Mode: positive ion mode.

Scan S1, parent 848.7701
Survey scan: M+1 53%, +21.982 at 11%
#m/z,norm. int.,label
95.0855,125,C7H11+
97.1013,34,
109.1011,53,C8H13+
121.1012,62,
123.1169,41,C9H15+
133.0863,31,
135.1169,25,
149.1324,29,
186.0587,23,
237.2216,32,
239.2371,30,
247.2431,27,
265.2534,42,C18H33O+
339.2905,30,
420.2302,26,
547.4715,32,
549.4890,999,C35H65O4+
549.5391,34,
551.5038,155,C35H67O4+
575.5045,719,C37H67O4+
577.5201,539,C37H69O4+
603.5355,170,C39H71O4+
Interpretation: Level 3: TG 50:2 | C53H98O6 | [M+NH4]+. Sum composition; the individual chains are not resolved. RT = 13.7 min Collision energy 35.

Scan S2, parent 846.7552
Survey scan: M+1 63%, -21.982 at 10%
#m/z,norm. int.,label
93.0698,65,C7H9+
95.0855,191,C7H11+
97.1011,72,C7H13+
107.0856,46,C8H11+
109.1012,126,C8H13+
121.1012,119,
123.1169,79,C9H15+
135.1170,110,
149.1329,40,
237.2218,41,C16H29O+
247.2419,40,C18H31+
265.2528,68,C18H33O+
339.2897,45,C21H39O3+
547.4022,45,
547.4735,771,C35H63O4+
549.4890,820,C35H65O4+
573.4892,482,C37H65O4+
575.5043,999,C37H67O4+
577.5201,47,C37H69O4+
601.5200,251,C39H69O4+
603.5360,183,C39H71O4+
829.7283,51,C53H97O6+
Interpretation: Level 3: TG 50:3 | C53H96O6 | [M+NH4]+. Sum composition; the individual chains are not resolved. RT = 13.7 min Collision energy 35.

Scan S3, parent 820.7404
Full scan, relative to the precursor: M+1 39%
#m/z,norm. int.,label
89.0596,92,
95.0855,126,C7H11+
97.1012,38,
109.1013,81,C8H13+
111.1168,35,
121.1014,59,
123.1168,53,C9H15+
133.0859,93,
177.1122,42,
247.0009,34,
288.7449,35,
313.2743,38,
521.4574,40,C33H61O4+
522.4616,65,
522.7983,38,
523.4050,47,
523.4728,604,C33H63O4+
549.4884,999,C35H65O4+
551.5029,177,C35H67O4+
564.6976,36,
577.5196,430,C37H69O4+
605.5484,33,
Interpretation: Best ion formula, uncertain: C51H98NO6+. RT = 13.7 min Collision energy 35.

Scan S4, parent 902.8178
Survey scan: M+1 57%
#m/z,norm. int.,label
93.0700,19,
95.0857,54,C7H11+
109.1013,51,C8H13+
121.1016,30,
135.1175,40,
162.0403,31,
265.2536,32,
298.3262,30,
566.4945,33,
601.5201,66,C39H69O4+
603.5358,999,C39H71O4+
605.5490,154,C39H73O4+
879.5839,42,
Interpretation: Lipid: TG 54:3 (C57H104O6, [M+NH4]+). RT = 13.7 min Collision energy 35.

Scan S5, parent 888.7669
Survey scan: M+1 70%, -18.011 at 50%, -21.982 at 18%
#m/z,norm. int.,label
95.0855,267,C7H11+
109.1012,201,C8H13+
121.1012,263,
135.1168,227,
179.1431,193,C12H19O+
261.2216,341,C18H29O+
277.2167,683,C18H29O2+
571.4734,342,C37H63O4+
573.4884,203,C37H65O4+
575.5043,843,C37H67O4+
577.5201,566,C37H69O4+
589.4827,887,C37H65O5+
589.5132,208,
589.5589,455,
591.5731,421,C39H75O3+
597.4891,208,
599.5052,337,C39H67O4+
601.5201,420,C39H69O4+
603.5361,412,C39H71O4+
615.4995,999,C39H67O5+
617.5150,335,C39H69O5+
853.7291,468,C55H97O6+
Interpretation: Composition C55H102NO7+; not identified further. Class: Glycerolipids. RT = 13.8 min Collision energy 35.

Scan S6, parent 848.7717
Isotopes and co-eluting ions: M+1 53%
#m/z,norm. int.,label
93.0698,23,
95.0855,72,C7H11+
97.1011,22,
107.0855,14,
109.1011,36,
121.1012,33,
123.1168,18,
135.1169,33,
237.2216,16,
265.2530,28,
313.2743,16,
547.4736,31,
548.4771,31,
549.4888,999,C35H65O4+
550.4924,27,
551.5035,141,C35H67O4+
574.4933,20,
575.5045,835,C37H67O4+
576.5080,31,
577.5198,516,C37H69O4+
603.5361,200,C39H71O4+
605.5485,18,
Interpretation: Lipid: TG 50:2 (C53H98O6, [M+NH4]+). Sum composition; the individual chains are not resolved. RT = 13.8 min Collision energy 35.

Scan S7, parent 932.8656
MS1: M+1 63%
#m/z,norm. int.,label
95.0856,264,C7H11+
97.1013,94,C7H13+
107.0857,78,C8H11+
109.1013,153,C8H13+
121.1013,137,
135.1171,122,
149.1328,76,C11H17+
261.2220,96,C18H29O+
265.2532,130,C18H33O+
277.2168,167,C18H29O2+
339.2907,130,C21H39O3+
577.5209,290,C37H69O4+
599.5049,229,
601.5204,179,
603.5363,658,C39H71O4+
605.5517,680,C39H73O4+
615.4998,620,
617.5150,112,
631.5674,659,C41H75O4+
633.5829,999,C41H77O4+
659.5991,310,C43H79O4+
881.7590,102,
Interpretation: Lipid: TG 56:2 (C59H110O6, [M+NH4]+). RT = 13.8 min Collision energy 35.

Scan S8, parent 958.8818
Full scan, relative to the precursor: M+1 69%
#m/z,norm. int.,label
109.1013,113,C8H13+
121.1014,107,
135.1168,120,
149.1329,83,C11H17+
277.2173,105,C18H29O2+
339.2906,108,C21H39O3+
575.5054,86,C37H67O4+
577.5157,71,
599.5046,78,
601.5209,104,C39H69O4+
603.5364,487,C39H71O4+
604.5396,397,
605.5426,402,
615.4995,394,
631.5673,103,C41H75O4+
632.5701,318,
633.5737,289,
643.5332,100,
659.5996,218,C43H79O4+
660.6025,835,
661.6059,999,
879.7410,72,
Interpretation: Lipid: TG 58:3 (C61H112O6, [M+NH4]+). RT = 13.8 min Collision energy 35.

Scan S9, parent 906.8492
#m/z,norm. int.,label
93.0700,35,
95.0855,117,C7H11+
97.1012,42,C7H13+
109.1011,72,C8H13+
135.1170,68,
265.2536,35,
277.2171,42,C18H29O2+
339.2901,35,
551.5051,59,C35H67O4+
573.4868,58,
575.5044,85,
577.5200,260,C37H69O4+
579.5361,175,C37H71O4+
589.4848,87,
599.5043,48,
604.5380,65,
605.5516,999,C39H73O4+
606.5527,61,
607.5664,529,C39H75O4+
615.4987,95,
633.5831,380,C41H77O4+
855.7399,41,
Interpretation: C57H112NO6+; most likely C57H108O6 as [M+NH4]+. No structure assigned. Class: Glycerolipids. RT = 13.8 min Collision energy 35.

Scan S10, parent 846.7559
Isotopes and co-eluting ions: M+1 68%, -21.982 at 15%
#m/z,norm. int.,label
93.0698,96,C7H9+
95.0855,249,C7H11+
97.1012,44,C7H13+
107.0854,53,C8H11+
109.1012,95,C8H13+
119.0857,31,
121.1012,115,
123.1171,35,
135.1169,90,
149.1327,31,
237.2210,23,
265.2523,23,
339.2896,24,
547.3973,43,
547.4736,874,C35H63O4+
549.4395,31,
549.4891,837,C35H65O4+
573.4893,568,C37H65O4+
575.5045,999,C37H67O4+
601.5205,287,C39H69O4+
603.5363,156,C39H71O4+
829.7284,31,
Interpretation: Lipid: TG 50:3 (C53H96O6, [M+NH4]+). Only the total of carbons and double bonds is known. RT = 13.8 min Collision energy 35.

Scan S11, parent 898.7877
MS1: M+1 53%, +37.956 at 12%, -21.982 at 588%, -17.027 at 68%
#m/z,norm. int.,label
93.0698,68,C7H9+
95.0855,109,C7H11+
107.0855,30,
109.1011,71,C8H13+
121.1011,67,
123.1169,34,
135.1168,51,
149.1327,44,C11H17+
163.1485,29,
175.1483,25,
261.2211,36,
263.2377,64,C18H31O+
265.2520,26,
339.2905,57,C21H39O3+
575.5070,27,
577.5181,45,C37H69O4+
589.4822,27,
599.5048,834,C39H67O4+
601.5203,999,C39H69O4+
603.5359,141,C39H71O4+
616.4997,41,
881.7598,93,C57H101O6+
Interpretation: C57H104NO6+; most likely C57H100O6 as [M+NH4]+. No structure assigned. Class: Glycerolipids. RT = 13.8 min Collision energy 35.

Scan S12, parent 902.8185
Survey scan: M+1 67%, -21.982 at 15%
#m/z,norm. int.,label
93.0698,29,
95.0854,52,C7H11+
97.1012,23,
109.1010,62,C8H13+
121.1013,33,
135.1169,53,
138.9514,19,
247.2415,22,
258.8192,22,
258.8376,21,
265.2536,43,C18H33O+
315.0106,19,
500.0211,20,
562.7477,24,
569.8815,25,
589.8253,24,
601.5173,58,C39H69O4+
602.5206,25,
603.5355,999,C39H71O4+
605.5499,61,C39H73O4+
640.8870,23,
792.1034,27,
Interpretation: Level 3: TG 54:3 | C57H104O6 | [M+NH4]+. Only the total of carbons and double bonds is known. RT = 13.8 min Collision energy 35.

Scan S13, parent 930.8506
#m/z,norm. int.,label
95.0856,211,C7H11+
118.0819,93,
121.1019,76,
135.9254,82,
172.8509,115,
199.1786,102,
265.2530,134,C18H33O+
277.2163,161,C18H29O2+
287.3577,119,
293.2112,198,C18H29O3+
534.7815,129,
601.5184,289,C39H69O4+
603.5361,663,C39H71O4+
613.4838,141,
615.4996,145,
631.4936,303,
631.5674,999,C41H75O4+
664.5887,119,C41H78NO5+
Interpretation: C59H112NO6+; most likely C59H108O6 as [M+NH4]+. No structure assigned. Class: Glycerolipids. RT = 13.8 min Collision energy 35.

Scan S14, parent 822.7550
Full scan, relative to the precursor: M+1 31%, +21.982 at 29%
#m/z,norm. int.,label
89.0597,106,
95.0856,95,C7H11+
96.0787,22,
97.1012,51,C7H13+
104.0591,27,
109.1013,73,C8H13+
121.1009,44,
127.8464,29,
130.0108,29,
133.0860,125,
135.1172,56,
137.1323,39,
177.1126,84,
416.8224,39,
467.3130,39,
523.4043,56,
523.4729,736,C33H63O4+
549.4890,999,C35H65O4+
551.5018,205,C35H67O4+
564.1317,45,
577.5200,563,C37H69O4+
580.8915,40,
Interpretation: [M+NH4]+ of TG 48:1, C51H96O6 (rule-based lipid annotation). Sum composition; the individual chains are not resolved. RT = 13.8 min Collision energy 35.

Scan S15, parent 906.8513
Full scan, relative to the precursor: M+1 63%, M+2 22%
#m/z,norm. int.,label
95.0857,67,C7H11+
97.1014,30,
109.1014,46,C8H13+
111.1171,16,
121.1015,21,
123.1171,25,
135.1172,19,
149.1329,11,
247.2425,11,
265.2532,27,
267.2691,13,
341.3063,19,
577.5203,95,C37H69O4+
579.5358,39,
605.5515,999,C39H73O4+
607.5672,462,C39H75O4+
633.5827,142,C41H77O4+
Interpretation: triacylglycerol; TG 54:1; C57H108O6; [M+NH4]+. Only the total of carbons and double bonds is known. RT = 13.8 min Collision energy 35.

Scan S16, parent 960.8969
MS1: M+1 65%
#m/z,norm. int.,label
97.1013,71,C7H13+
109.1012,68,C8H13+
121.1014,125,
277.2155,72,C18H29O2+
340.3391,70,
576.5065,75,
577.5128,111,
603.5344,198,C39H71O4+
604.5404,449,C39H72O4+•
605.5435,402,
631.5657,121,C41H75O4+
632.5705,295,
633.5746,344,
635.5957,71,C41H79O4+
639.9705,68,
659.5961,244,C43H79O4+
660.6022,797,
661.6059,999,
662.6193,102,
663.6240,148,
777.1567,68,
949.5171,73,
Interpretation: Lipid: TG 58:2 (C61H114O6, [M+NH4]+). RT = 13.8 min Collision energy 35.

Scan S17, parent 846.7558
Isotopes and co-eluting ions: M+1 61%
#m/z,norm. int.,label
93.0697,72,C7H9+
95.0856,225,C7H11+
97.1013,152,C7H13+
107.0857,104,C8H11+
109.1013,192,C8H13+
113.0684,71,
121.1013,127,
123.1168,84,C9H15+
128.9930,67,
135.1172,171,
207.1833,75,
223.1882,68,
237.2221,111,C16H29O+
278.0433,77,
316.3776,77,
459.2166,100,
547.4735,999,C35H63O4+
549.4889,681,C35H65O4+
550.6557,73,
573.4892,535,C37H65O4+
575.5050,923,C37H67O4+
601.5204,376,C39H69O4+
Interpretation: Level 3: TG 50:3 | C53H96O6 | [M+NH4]+. Only the total of carbons and double bonds is known. RT = 13.8 min Collision energy 35.

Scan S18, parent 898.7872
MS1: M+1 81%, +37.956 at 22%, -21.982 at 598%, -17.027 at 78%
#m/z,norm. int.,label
93.0700,56,C7H9+
95.0855,111,C7H11+
97.1013,25,
107.0856,62,C8H11+
109.1012,64,C8H13+
121.1013,39,
123.1169,34,
149.1328,29,
189.2227,25,
212.8923,29,
261.2223,36,
263.2379,46,C18H31O+
381.0513,28,
577.5179,39,
589.4870,28,
599.5047,605,C39H67O4+
601.5204,999,C39H69O4+
603.5353,107,C39H71O4+
658.1417,25,
717.3029,27,
817.8401,32,
881.7586,99,C57H101O6+
Interpretation: C57H104NO6+; most likely C57H100O6 as [M+NH4]+. No structure assigned. Class: Glycerolipids. RT = 13.8 min Collision energy 35.

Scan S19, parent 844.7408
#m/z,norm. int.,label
89.0599,613,
95.0856,205,C7H11+
101.1378,195,
133.0858,495,
185.1897,300,C12H25O+
191.8967,299,
240.0778,360,C15H12O3+•
267.1636,398,
271.9765,360,
304.8399,332,
487.5164,390,
547.4742,999,C35H63O4+
573.4872,698,C37H65O4+
611.8550,346,
737.8613,412,
Interpretation: Best ion formula, uncertain: C53H98NO6+. RT = 13.8 min Collision energy 35.

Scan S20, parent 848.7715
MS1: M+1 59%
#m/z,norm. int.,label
93.0702,53,C7H9+
95.0857,214,C7H11+
97.1012,63,C7H13+
99.0103,52,
109.1012,119,C8H13+
115.9664,56,
121.1012,103,
167.1210,67,
180.8980,83,
201.7834,84,
265.2535,113,C18H33O+
284.8110,112,
496.7068,85,
524.6913,88,
549.4886,999,C35H65O4+
551.5060,152,C35H67O4+
575.5042,843,C37H67O4+
577.5206,468,C37H69O4+
747.2966,94,
Interpretation: triacylglycerol; TG 50:2; C53H98O6; [M+NH4]+. Only the total of carbons and double bonds is known. RT = 13.8 min Collision energy 35.

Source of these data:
Source: Homo sapiens
Mass spectrometer: Obitrap ID-X Tribrid
Clinical group: deceased body donor
Decomposition stage: Fresh
Material: tibial bone
Time: 2-10 days (fresh, pre-placement)
Method: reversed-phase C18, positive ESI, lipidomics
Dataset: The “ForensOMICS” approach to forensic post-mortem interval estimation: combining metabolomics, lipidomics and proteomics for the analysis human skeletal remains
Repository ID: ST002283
